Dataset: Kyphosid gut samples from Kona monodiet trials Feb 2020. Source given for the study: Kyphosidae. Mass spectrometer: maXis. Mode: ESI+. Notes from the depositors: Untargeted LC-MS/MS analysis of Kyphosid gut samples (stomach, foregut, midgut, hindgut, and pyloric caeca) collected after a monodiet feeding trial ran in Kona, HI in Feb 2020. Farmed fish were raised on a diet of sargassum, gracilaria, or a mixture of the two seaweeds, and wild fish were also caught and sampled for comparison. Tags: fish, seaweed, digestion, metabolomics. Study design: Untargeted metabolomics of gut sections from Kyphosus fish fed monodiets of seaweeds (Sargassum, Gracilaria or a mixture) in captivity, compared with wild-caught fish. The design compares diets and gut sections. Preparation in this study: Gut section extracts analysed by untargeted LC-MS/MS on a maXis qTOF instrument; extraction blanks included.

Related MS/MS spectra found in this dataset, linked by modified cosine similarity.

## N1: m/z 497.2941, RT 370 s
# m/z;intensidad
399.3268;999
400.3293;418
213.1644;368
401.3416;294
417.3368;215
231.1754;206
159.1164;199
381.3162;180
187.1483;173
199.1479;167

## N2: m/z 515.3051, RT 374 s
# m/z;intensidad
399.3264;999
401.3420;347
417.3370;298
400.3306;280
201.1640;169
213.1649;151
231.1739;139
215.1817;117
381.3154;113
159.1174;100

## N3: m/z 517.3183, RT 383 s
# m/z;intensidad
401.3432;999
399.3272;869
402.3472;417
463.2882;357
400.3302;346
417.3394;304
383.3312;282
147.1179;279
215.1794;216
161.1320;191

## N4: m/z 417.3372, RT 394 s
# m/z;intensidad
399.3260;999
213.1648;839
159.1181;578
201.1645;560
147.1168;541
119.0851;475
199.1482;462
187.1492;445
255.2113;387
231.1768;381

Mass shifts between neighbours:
N1 to N2: +18.0110, +H2O
N4 to N1: +79.9569, +O3S
N1 to N3: +20.0242, +H4O

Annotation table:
N1: [M+H-2H2O]+ of C27H48O8S: 5b-Cyprinol sulfate, CC(CCCC(CO)COS(=O)(=O)O)C1CCC2C3C(O)CC4CC(O)CCC4(C)C3CC(O)C12C, or an isomer much like it. Likely class: Steroids and steroid derivatives.
N2: Ion formula C27H47O7S+; adduct and structure open. Likely class: Steroids and steroid derivatives.
N4: Ion formula C27H45O3+; adduct and structure open. Likely class: Steroids and steroid derivatives. Confidence 1.00.
N3: Likely formula C27H48O7S ([M+H]+, ion C27H49O7S+). Likely class: Steroids and steroid derivatives.
